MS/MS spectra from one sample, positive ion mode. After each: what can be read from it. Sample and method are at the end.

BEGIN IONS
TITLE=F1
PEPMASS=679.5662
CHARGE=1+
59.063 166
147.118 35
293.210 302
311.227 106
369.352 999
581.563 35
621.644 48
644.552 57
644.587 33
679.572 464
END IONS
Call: The ion is C45H75O4+. Retention time: 8.9 min.
Fragment ions: 293.210 = C18H29O3+; 369.352 = C27H45+; 679.572 = precursor

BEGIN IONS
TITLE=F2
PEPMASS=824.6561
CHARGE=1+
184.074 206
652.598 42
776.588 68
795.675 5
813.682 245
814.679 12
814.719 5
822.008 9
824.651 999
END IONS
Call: [M+H]+ of PC O-40:4, C48H90NO7P (rule-based lipid annotation). Retention time: 7.8 min.
Fragment ions: 184.074 = C5H15NO4P+; 824.651 = precursor

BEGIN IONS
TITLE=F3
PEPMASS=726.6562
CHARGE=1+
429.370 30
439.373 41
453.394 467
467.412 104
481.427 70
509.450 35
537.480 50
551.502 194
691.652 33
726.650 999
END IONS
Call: Lipid: TG 41:0 (C44H84O6, [M+NH4]+). Retention time: 9.7 min.
Fragment ions: 453.394 = C28H53O4+; 467.412 = C29H55O4+; 481.427 = C30H57O4+; 551.502 = C35H67O4+ loss of C9H21NO2

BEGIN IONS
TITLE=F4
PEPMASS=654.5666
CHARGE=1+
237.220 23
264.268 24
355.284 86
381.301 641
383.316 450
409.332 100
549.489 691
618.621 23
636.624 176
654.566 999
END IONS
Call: Level 3: TG 36:1 | C39H72O6 | [M+NH4]+. Retention time: 8.5 min.
Fragment ions: 355.284 = C21H39O4+; 381.301 = C23H41O4+; 383.316 = C23H43O4+; 409.332 = C25H45O4+; 549.489 = C35H65O4+ loss of C4H11NO2; 654.566 = precursor

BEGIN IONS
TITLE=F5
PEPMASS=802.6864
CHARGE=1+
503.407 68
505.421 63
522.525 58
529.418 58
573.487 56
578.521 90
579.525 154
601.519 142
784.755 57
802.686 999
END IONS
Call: The ion is best explained as C50H92NO6+. Retention time: 9.6 min.
Fragment ions: 503.407 = C32H55O4+; 522.525 = C34H68NO2+; 573.487 = C37H65O4+; 601.519 = C39H69O4+; 802.686 = precursor

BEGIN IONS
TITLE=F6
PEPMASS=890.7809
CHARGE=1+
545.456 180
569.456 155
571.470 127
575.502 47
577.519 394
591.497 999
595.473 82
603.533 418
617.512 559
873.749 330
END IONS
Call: The ion is C55H104NO7+. Retention time: 9.6 min.
Fragment ions: 545.456 = C35H61O4+; 575.502 = C37H67O4+; 577.519 = C37H69O4+; 591.497 = C37H67O5+; 603.533 = C39H71O4+; 617.512 = C39H69O5+

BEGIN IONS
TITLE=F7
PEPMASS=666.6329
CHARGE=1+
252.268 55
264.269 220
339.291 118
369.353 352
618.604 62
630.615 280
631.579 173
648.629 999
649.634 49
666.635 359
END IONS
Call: [M+H]+ of Cer 42:1;O3, C42H83NO4. Retention time: 8.8 min.
Fragment ions: 252.268 = C17H34N+; 264.269 = C18H34N+; 339.291 = C21H39O3+; 630.615 = C42H80NO2+ loss of 2 H2O; 648.629 = C42H82NO3+ loss of H2O; 666.635 = precursor

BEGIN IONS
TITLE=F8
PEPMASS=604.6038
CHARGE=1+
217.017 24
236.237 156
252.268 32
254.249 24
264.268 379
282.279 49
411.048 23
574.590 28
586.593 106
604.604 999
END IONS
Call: The ion is C40H78NO2+. Class: Sphingolipids. Retention time: 8.5 min.
Fragment ions: 236.237 = C16H30N+; 252.268 = C17H34N+; 254.249 = C16H32NO+; 264.268 = C18H34N+; 282.279 = C18H36NO+; 574.590 = C39H76NO+ loss of CH2O; 586.593 = C40H76NO+ loss of H2O; 604.604 = precursor

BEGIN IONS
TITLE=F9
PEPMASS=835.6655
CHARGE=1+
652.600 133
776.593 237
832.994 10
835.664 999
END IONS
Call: [M+Na]+ of SM 42:2;O2, C47H93N2O6P. Retention time: 7.8 min.
Fragment ions: 776.593 = C44H84NNaO6P+ loss of C3H9N; 835.664 = precursor

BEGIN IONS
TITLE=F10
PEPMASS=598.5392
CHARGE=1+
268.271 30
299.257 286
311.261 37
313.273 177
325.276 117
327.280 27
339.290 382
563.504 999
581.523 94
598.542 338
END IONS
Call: Fragments are those of a diacylglycerol. Mass fits DG 33:1, C36H68O5, as [M+NH4]+. Only the total of carbons and double bonds is known. Retention time: 7.8 min.
Fragment ions: 299.257 = C18H35O3+; 313.273 = C19H37O3+; 325.276 = C20H37O3+; 339.290 = C21H39O3+; 563.504 = C36H67O4+ loss of H2O + NH3; 598.542 = precursor

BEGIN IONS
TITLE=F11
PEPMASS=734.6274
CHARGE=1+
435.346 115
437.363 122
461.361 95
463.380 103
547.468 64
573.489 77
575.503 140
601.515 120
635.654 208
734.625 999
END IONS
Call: [M+NH4]+ of TG 42:3, C45H80O6 (rule-based lipid annotation). Retention time: 9.1 min.
Fragment ions: 435.346 = C27H47O4+; 437.363 = C27H49O4+; 461.361 = C29H49O4+; 463.380 = C29H51O4+; 573.489 = C37H65O4+ loss of C8H19NO2; 575.503 = C37H67O4+ loss of C8H17NO2; 734.625 = precursor

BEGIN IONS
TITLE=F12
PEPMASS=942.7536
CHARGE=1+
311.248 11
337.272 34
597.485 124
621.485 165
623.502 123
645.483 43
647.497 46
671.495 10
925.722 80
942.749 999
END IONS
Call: The ion is C61H100NO6+. Retention time: 9.8 min.
Fragment ions: 597.485 = C39H65O4+; 621.485 = C41H65O4+; 623.502 = C41H67O4+; 942.749 = precursor

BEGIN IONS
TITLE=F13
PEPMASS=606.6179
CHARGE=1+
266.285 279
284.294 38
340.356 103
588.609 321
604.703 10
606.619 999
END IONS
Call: The ion is C40H80NO2+. Retention time: 8.6 min.
Fragment ions: 266.285 = C18H36N+; 284.294 = C18H38NO+; 340.356 = C22H46NO+; 588.609 = C40H78NO+ loss of H2O; 606.619 = precursor

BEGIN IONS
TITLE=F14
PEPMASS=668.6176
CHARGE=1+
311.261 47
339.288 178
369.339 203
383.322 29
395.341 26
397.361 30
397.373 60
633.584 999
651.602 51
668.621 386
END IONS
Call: Fragments are those of a diacylglycerol. Mass fits DG 18:1_20:0, C41H78O5, as [M+NH4]+. Double-bond positions are not determined. Retention time: 9.0 min.
Fragment ions: 339.288 = C21H39O3+; 369.339 = C23H45O3+; 633.584 = C41H77O4+ loss of H2O + NH3; 668.621 = precursor

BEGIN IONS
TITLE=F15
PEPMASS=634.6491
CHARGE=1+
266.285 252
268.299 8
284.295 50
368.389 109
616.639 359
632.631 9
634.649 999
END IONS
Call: The ion is C42H84NO2+. Retention time: 9.1 min.
Fragment ions: 266.285 = C18H36N+; 284.295 = C18H38NO+; 368.389 = C24H50NO+; 616.639 = C42H82NO+ loss of H2O; 634.649 = precursor

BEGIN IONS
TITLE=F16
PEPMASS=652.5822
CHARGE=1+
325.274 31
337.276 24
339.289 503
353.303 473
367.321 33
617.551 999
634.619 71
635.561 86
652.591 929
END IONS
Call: Ion C40H78NO5+, likely [M+NH4]+ of C40H74O5; structure open. Retention time: 8.3 min.
Fragment ions: 339.289 = C21H39O3+; 353.303 = C22H41O3+; 617.551 = C40H73O4+ loss of H2O + NH3; 635.561 = C40H75O5+ loss of NH3; 652.591 = precursor

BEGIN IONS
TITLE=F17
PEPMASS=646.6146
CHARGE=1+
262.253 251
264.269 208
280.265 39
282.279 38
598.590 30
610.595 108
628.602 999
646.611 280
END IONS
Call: The ion is C42H80NO3+. Retention time: 8.2 min.
Fragment ions: 262.253 = C18H32N+; 264.269 = C18H34N+; 610.595 = C42H76NO+ loss of 2 H2O; 628.602 = C42H78NO2+ loss of H2O; 646.611 = precursor

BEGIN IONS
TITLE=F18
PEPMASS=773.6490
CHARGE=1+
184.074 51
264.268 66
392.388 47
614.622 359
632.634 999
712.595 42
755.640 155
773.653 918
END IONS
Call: The ion is C44H90N2O6P+. Retention time: 8.3 min.
Fragment ions: 184.074 = C5H15NO4P+; 264.268 = C18H34N+; 392.388 = C26H50NO+; 614.622 = C42H80NO+ loss of C2H10NO5P; 632.634 = C42H82NO2+ loss of C2H8NO4P; 755.640 = C44H88N2O5P+ loss of H2O; 773.653 = precursor

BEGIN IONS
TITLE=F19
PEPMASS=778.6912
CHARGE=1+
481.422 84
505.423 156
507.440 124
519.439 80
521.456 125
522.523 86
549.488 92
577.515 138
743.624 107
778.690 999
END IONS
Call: The ion is C48H92NO6+. Class: Glycerolipids. Retention time: 9.8 min.
Fragment ions: 505.423 = C32H57O4+; 507.440 = C32H59O4+; 519.439 = C33H59O4+; 521.456 = C33H61O4+; 522.523 = C34H68NO2+; 549.488 = C35H65O4+; 778.690 = precursor

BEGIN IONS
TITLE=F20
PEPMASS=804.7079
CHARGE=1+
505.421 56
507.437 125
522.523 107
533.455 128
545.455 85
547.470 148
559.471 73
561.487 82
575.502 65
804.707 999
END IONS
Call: The ion is C50H94NO6+. Retention time: 9.8 min.
Fragment ions: 522.523 = C34H68NO2+; 533.455 = C34H61O4+; 545.455 = C35H61O4+; 547.470 = C35H63O4+; 559.471 = C36H63O4+; 561.487 = C36H65O4+; 575.502 = C37H67O4+; 804.707 = precursor

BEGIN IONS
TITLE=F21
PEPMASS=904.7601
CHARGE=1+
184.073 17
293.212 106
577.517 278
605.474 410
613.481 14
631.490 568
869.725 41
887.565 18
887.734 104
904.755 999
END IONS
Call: Level 3: C55H98O8 | [M+NH4]+ | TG 52:4;O2 or isomer. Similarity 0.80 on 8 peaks. Retention time: 9.0 min.
Fragment ions: 293.212 = C18H29O3+; 577.517 = C37H69O4+; 631.490 = C39H67O6+; 887.734 = C55H99O8+ loss of NH3; 904.755 = precursor

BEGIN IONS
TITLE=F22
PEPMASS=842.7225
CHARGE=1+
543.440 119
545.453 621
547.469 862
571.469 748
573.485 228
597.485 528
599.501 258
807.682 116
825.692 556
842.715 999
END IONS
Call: The ion is best explained as C53H96NO6+. Retention time: 9.8 min.
Fragment ions: 543.440 = C35H59O4+; 573.485 = C37H65O4+; 597.485 = C39H65O4+; 599.501 = C39H67O4+; 807.682 = C53H91O5+ loss of H2O + NH3

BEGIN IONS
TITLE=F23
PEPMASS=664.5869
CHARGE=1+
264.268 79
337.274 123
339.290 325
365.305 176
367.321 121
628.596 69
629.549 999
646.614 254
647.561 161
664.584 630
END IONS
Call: diacylglycerol; DG 38:3; C41H74O5; [M+NH4]+. Retention time: 8.3 min.
Fragment ions: 264.268 = C18H34N+; 337.274 = C21H37O3+; 339.290 = C21H39O3+; 365.305 = C23H41O3+; 367.321 = C23H43O3+; 629.549 = C41H73O4+ loss of H2O + NH3; 647.561 = C41H75O5+ loss of NH3; 664.584 = precursor

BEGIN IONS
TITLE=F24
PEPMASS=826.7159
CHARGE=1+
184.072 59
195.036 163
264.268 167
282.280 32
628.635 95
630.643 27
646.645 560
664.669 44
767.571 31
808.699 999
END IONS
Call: Ion C49H96NO8+, likely [M+H]+ of C49H95NO8; structure open. Retention time: 8.6 min.
Fragment ions: 264.268 = C18H34N+; 646.645 = C47H82+•; 808.699 = C49H94NO7+ loss of H2O

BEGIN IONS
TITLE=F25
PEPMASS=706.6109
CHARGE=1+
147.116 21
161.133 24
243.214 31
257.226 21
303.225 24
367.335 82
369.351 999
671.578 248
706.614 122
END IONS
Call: [M+NH4]+ of CE 20:4;O, C47H76O3. Retention time: 9.3 min.
Fragment ions: 367.335 = C27H43+; 369.351 = C27H45+; 671.578 = C47H75O2+ loss of H2O + NH3; 706.614 = precursor

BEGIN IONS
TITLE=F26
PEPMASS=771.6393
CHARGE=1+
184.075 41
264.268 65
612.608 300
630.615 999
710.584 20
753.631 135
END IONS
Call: Ion C44H88N2O6P+, likely [M+H]+ of C44H87N2O6P; structure open. Retention time: 7.9 min.
Fragment ions: 184.075 = C12H10NO+; 264.268 = C18H34N+; 612.608 = C42H78NO+ loss of C2H10NO5P; 753.631 = C44H86N2O5P+ loss of H2O

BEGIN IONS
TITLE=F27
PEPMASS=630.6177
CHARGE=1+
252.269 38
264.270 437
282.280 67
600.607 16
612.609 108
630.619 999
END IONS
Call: The ion is C42H80NO2+. Retention time: 8.5 min.
Fragment ions: 252.269 = C17H34N+; 264.270 = C18H34N+; 282.280 = C18H36NO+; 612.609 = C42H78NO+ loss of H2O; 630.619 = precursor

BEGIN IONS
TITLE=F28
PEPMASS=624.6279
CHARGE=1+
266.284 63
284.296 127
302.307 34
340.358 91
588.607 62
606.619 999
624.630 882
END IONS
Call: Cer 40:0;O2, C40H81NO3, [M+H]+ (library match). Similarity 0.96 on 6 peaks. Retention time: 8.7 min.
Fragment ions: 266.284 = C18H36N+; 284.296 = C18H38NO+; 302.307 = C18H40NO2+; 340.358 = C22H46NO+; 588.607 = C40H78NO+ loss of 2 H2O; 606.619 = C40H80NO2+ loss of H2O; 624.630 = precursor

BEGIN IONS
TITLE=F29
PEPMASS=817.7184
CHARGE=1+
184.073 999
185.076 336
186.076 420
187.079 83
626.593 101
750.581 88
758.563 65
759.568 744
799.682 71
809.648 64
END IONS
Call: Level 3: SM 42:0;O2 | C47H97N2O6P | [M+H]+. Only the total of carbons and double bonds is known. Retention time: 7.8 min.
Fragment ions: 184.073 = C5H15NO4P+

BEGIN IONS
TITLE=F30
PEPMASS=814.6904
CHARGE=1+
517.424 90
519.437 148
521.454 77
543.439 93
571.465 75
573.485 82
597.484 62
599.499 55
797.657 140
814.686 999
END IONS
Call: Precursor ion composition C51H92NO6+; no structure assigned. Retention time: 9.6 min.
Fragment ions: 517.424 = C33H57O4+; 521.454 = C33H61O4+; 543.439 = C35H59O4+; 814.686 = precursor

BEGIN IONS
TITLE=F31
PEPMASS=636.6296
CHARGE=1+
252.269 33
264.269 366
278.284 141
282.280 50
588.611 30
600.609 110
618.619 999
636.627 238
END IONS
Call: Fragments are those of a ceramide. Mass fits Cer 41:1;O2, C41H81NO3, as [M+H]+. Retention time: 8.7 min.
Fragment ions: 264.269 = C18H34N+; 278.284 = C19H36N+; 282.280 = C18H36NO+; 600.609 = C41H78NO+ loss of 2 H2O; 618.619 = C41H80NO2+ loss of H2O; 636.627 = precursor

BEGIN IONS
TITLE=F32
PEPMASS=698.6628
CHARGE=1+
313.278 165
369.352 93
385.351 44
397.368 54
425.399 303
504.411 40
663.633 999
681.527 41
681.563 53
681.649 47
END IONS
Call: Ion formula probably C43H88NO5+. Retention time: 9.7 min.
Fragment ions: 313.278 = C22H35N+•; 369.352 = C27H45+; 397.368 = C25H49O3+; 425.399 = C27H53O3+; 663.633 = C43H83O4+ loss of H2O + NH3

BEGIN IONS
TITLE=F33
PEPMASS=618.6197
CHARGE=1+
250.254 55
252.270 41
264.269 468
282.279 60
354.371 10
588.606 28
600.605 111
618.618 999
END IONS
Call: The ion is C41H80NO2+. Class: Sphingolipids. Retention time: 8.7 min.
Fragment ions: 250.254 = C17H32N+; 252.270 = C17H34N+; 264.269 = C18H34N+; 282.279 = C18H36NO+; 588.606 = C40H78NO+ loss of CH2O; 600.605 = C41H78NO+ loss of H2O; 618.618 = precursor

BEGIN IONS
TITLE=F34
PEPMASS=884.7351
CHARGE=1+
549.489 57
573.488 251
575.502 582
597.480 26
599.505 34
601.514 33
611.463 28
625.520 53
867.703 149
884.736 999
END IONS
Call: The ion is C55H98NO7+. Retention time: 9.6 min.
Fragment ions: 549.489 = C35H65O4+; 573.488 = C37H65O4+; 575.502 = C37H67O4+; 599.505 = C39H67O4+; 625.520 = C41H69O4+; 884.736 = precursor

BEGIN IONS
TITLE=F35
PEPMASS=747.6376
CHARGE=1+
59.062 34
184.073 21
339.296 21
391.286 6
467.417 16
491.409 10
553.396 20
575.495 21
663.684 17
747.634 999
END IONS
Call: sphingomyelin; SM 37:0;O2; C42H87N2O6P; [M+H]+. Retention time: 9.7 min.
Fragment ions: 184.073 = C5H15NO4P+; 575.495 = C32H68N2O4P+ loss of C10H20O2; 747.634 = precursor

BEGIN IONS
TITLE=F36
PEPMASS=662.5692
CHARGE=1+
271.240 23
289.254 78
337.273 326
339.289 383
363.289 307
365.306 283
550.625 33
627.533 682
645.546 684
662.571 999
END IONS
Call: Lipid: DG 38:4 (C41H72O5, [M+NH4]+). Retention time: 7.8 min.
Fragment ions: 289.254 = C20H33O+; 337.273 = C21H37O3+; 339.289 = C21H39O3+; 363.289 = C23H39O3+; 365.306 = C23H41O3+; 627.533 = C41H71O4+ loss of H2O + NH3; 645.546 = C41H73O5+ loss of NH3; 662.571 = precursor

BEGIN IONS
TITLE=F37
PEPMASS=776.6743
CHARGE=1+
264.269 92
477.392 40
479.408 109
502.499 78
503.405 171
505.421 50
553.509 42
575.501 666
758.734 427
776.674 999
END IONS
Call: [M+NH4]+ of TG 45:3, C48H86O6 (rule-based lipid annotation). Retention time: 9.6 min.
Fragment ions: 264.269 = C18H34N+; 477.392 = C30H53O4+; 479.408 = C30H55O4+; 502.499 = C34H64NO+; 575.501 = C37H67O4+; 776.674 = precursor

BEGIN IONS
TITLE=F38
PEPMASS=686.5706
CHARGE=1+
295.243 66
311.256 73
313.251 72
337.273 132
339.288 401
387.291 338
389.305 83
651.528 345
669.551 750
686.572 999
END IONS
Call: Ion C43H76NO5+, likely [M+NH4]+ of C43H72O5; structure open. Retention time: 7.7 min.
Fragment ions: 295.243 = C22H31+; 337.273 = C21H37O3+; 339.288 = C21H39O3+; 387.291 = C25H39O3+; 389.305 = C25H41O3+; 669.551 = C43H73O5+ loss of NH3; 686.572 = precursor

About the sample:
Source: Homo sapiens
Study design: Plasma from patients with treatment-resistant depression undergoing electroconvulsive therapy was profiled by untargeted LC-MS. Samples were taken before the first ECT treatment and about 3 weeks later, before the tenth treatment, to look for biomarkers of treatment response.
Sample: treatment: electroconvulsive therapy; time: about 3 weeks, before tenth ECT; clinical group: treatment-resistant depression; method: QTOF positive mode; material: blood plasma
Dataset: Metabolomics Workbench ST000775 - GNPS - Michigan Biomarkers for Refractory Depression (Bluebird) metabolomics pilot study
Tags: Metabolomics Workbench, ST000775, MS analysis
MassIVE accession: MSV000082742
